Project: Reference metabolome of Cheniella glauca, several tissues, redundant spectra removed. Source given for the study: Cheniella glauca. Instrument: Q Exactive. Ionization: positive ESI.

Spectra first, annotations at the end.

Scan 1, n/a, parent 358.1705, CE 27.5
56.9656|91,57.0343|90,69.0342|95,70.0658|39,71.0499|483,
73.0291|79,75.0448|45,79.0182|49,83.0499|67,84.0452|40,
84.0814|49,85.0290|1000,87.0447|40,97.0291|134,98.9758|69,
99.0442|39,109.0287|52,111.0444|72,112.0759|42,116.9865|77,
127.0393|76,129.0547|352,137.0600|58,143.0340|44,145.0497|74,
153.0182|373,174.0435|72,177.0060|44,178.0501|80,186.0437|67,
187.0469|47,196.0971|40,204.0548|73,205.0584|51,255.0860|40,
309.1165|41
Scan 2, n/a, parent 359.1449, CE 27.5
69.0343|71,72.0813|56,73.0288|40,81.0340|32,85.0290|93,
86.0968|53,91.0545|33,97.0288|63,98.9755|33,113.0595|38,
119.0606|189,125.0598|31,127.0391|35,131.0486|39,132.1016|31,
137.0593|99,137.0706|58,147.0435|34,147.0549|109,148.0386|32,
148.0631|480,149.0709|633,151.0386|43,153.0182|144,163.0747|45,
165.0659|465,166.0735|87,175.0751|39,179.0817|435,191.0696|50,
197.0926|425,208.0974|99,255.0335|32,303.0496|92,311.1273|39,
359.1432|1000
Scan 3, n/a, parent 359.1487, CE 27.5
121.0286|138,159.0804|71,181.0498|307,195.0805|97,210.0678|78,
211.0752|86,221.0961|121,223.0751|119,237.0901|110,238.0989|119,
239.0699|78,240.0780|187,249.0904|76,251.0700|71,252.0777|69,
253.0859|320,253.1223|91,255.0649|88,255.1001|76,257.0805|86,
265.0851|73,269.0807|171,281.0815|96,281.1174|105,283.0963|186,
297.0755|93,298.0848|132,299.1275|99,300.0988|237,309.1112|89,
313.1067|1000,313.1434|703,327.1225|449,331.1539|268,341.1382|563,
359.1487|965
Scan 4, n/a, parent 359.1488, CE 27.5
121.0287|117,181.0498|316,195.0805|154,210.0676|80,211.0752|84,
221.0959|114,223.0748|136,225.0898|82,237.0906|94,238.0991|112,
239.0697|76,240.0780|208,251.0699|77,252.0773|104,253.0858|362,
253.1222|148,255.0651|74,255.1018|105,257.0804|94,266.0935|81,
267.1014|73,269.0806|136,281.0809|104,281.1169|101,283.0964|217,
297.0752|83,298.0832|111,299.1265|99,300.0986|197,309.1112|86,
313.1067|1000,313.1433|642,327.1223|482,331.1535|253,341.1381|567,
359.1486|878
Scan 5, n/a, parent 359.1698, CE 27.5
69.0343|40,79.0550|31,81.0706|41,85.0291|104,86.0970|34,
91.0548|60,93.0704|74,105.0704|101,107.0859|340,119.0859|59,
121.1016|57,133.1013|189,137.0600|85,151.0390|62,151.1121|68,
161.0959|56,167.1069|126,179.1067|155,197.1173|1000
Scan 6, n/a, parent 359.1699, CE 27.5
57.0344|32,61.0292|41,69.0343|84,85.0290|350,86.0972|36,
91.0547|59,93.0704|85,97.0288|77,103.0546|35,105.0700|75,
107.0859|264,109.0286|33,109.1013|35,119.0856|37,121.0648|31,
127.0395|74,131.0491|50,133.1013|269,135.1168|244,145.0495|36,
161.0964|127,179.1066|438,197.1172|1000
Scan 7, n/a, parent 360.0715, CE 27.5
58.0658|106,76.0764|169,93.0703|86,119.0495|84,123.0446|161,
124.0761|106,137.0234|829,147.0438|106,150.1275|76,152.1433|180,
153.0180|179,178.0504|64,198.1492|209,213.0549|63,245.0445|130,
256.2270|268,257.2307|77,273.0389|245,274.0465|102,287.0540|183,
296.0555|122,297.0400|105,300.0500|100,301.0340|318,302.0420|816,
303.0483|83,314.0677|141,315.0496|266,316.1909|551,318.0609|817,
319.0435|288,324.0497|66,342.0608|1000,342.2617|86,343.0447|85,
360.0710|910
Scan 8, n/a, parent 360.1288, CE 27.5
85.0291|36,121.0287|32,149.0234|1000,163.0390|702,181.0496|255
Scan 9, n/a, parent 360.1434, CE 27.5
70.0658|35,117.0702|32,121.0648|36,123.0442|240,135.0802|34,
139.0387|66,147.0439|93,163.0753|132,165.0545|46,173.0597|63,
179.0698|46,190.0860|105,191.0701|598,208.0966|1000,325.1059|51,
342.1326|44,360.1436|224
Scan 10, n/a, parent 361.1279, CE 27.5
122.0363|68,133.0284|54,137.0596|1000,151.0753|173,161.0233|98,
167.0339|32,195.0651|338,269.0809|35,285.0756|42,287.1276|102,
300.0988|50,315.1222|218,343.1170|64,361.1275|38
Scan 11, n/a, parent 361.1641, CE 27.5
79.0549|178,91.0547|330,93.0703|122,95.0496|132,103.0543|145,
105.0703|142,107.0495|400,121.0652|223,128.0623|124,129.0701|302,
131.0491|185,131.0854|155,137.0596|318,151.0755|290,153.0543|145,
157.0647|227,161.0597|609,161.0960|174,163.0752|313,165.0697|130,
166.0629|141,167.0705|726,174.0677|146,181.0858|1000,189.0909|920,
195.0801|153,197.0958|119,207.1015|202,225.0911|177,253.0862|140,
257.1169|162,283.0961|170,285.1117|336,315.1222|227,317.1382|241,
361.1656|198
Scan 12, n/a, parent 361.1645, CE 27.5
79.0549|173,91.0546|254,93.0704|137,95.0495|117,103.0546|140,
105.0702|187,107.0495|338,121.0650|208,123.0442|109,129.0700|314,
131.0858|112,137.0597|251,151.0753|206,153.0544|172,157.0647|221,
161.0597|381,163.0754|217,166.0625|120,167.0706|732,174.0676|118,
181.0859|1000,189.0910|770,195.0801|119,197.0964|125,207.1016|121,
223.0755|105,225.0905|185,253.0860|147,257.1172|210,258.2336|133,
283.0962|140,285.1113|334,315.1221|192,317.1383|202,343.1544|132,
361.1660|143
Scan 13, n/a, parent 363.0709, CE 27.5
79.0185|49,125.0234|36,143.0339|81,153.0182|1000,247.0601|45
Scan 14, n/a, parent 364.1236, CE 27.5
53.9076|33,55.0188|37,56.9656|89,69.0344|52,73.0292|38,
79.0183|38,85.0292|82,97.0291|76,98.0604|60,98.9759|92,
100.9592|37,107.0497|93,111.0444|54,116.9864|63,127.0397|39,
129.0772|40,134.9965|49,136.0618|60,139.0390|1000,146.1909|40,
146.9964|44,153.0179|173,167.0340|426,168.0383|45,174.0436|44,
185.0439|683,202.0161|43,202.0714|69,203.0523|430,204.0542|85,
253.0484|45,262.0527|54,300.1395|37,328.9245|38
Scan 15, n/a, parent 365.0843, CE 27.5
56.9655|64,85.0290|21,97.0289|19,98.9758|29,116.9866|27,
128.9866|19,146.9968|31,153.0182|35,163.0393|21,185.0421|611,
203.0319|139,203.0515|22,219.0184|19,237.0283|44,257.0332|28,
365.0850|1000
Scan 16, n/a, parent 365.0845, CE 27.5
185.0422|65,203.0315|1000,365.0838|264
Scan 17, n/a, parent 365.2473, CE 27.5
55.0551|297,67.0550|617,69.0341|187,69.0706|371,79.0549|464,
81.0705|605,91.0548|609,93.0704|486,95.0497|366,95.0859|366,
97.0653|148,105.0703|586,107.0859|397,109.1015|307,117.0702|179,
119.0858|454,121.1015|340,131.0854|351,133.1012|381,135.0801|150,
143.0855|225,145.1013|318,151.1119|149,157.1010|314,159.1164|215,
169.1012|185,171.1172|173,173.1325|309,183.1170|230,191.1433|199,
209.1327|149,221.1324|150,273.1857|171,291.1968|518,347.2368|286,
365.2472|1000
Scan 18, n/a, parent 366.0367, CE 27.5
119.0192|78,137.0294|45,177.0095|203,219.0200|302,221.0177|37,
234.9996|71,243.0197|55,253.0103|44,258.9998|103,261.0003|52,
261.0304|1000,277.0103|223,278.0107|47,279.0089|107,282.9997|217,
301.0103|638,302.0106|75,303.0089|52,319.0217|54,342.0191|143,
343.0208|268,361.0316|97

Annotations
1 (358.1705): Ion C13H28NO10+, likely [M+NH4]+ of C13H24O10; structure open. Likely class: Organooxygen compounds.
2 (359.1449): Ion C15H23N2O8+, likely [M+H]+ of C15H22N2O8; structure open. Likely class: Pyridines and derivatives.
3 (359.1487): Ion C20H23O6+, likely [M+H]+ of C20H22O6; structure open. Likely class: 2-arylbenzofuran flavonoids.
Possible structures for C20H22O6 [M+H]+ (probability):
  COc1cc(-c2cc3cc(CCCO)cc(OC)c3o2)cc(OC)c1O (0.44)
  other (0.56)
4 (359.1488): Assigned ions: 313.1433 C19H21O4+, 313.1067 C18H17O5+. Ion C20H23O6+, likely [M+H]+ of C20H22O6; structure open. Likely class: 2-arylbenzofuran flavonoids. Confidence 1.00.
Possible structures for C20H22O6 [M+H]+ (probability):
  COc1cc(-c2cc3cc(CCCO)cc(OC)c3o2)cc(OC)c1O (0.44)
  other (0.56)
5 (359.1698): Ion C17H27O8+, likely [M+H]+ of C17H26O8; structure open.
6 (359.1699): Fragment formulas: 197.1172 C11H17O3+, 179.1066 C11H15O2+, 85.0290 C4H5O2+. Ion C17H27O8+, likely [M+H]+ of C17H26O8; structure open. Confidence 1.00.
Possible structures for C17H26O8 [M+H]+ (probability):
  CC1(C)CC(OC2OC(CO)C(O)C(O)C2O)CC2(C)OC(=O)C=C12 (0.38)
  other (0.62)
7 (360.0715): Best ion formula, uncertain: C17H14NO8+.
8 (360.1288): Main product ions: 181.0496 C9H9O4+, 163.0390 C9H7O3+, 149.0234 C8H5O3+. Ion C15H22NO9+, likely [M+NH4]+ of C15H18O9; structure open. Likely class: Organooxygen compounds. Confidence 1.00.
Possible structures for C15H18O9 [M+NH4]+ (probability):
  COC(=O)c1ccccc1C(=O)OC1OC(CO)C(O)C(O)C1O (in silico) (0.15)
  other (0.85)
9 (360.1434): Fragments: 208.0966 C11H14NO3+, 191.0701 C11H11O3+. Ion C19H22NO6+, likely [M+H]+ of C19H21NO6; structure open. Likely class: Flavonoids. Confidence 0.94.
Possible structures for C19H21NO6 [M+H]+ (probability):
  Oc1ccc(C2Oc3cc(O)c(C4CCCN4)c(O)c3CC2O)cc1O (in silico) (0.12)
  Oc1ccc(C2Oc3c(c(O)cc(O)c3C3CCCN3)CC2O)cc1O (in silico) (0.03)
  other (0.85)
10 (361.1279): Ion C19H21O7+, likely [M+H]+ of C19H20O7; structure open.
11 (361.1641): Assigned ions: 189.0909 C12H13O2+, 181.0858 C10H13O3+. Composition C20H25O6+; not identified further. Confidence 1.00.
12 (361.1645): Fragment formulas: 189.0910 C12H13O2+, 181.0859 C10H13O3+. Composition C20H25O6+; not identified further. Confidence 1.00.
13 (363.0709): Fragments: 153.0182 C7H5O4+, 143.0339 C6H7O4+, 79.0185 C5H3O+. Best ion formula, uncertain: C17H15O9+. Confidence 0.86.
14 (364.1236): Ion C14H22NO10+, likely [M+NH4]+ of C14H18O10; structure open.
15 (365.0843): Not annotated.
16 (365.0845): Fragments: 203.0315 C9H8NaO4+, 185.0422 C6H10NaO5+. Ion C15H18NaO9+, likely [M+Na]+ of C15H18O9; structure open. Likely class: Organooxygen compounds. Confidence 0.99.
17 (365.2473): Composition C25H33O2+; not identified further.
18 (366.0367): Unknown.
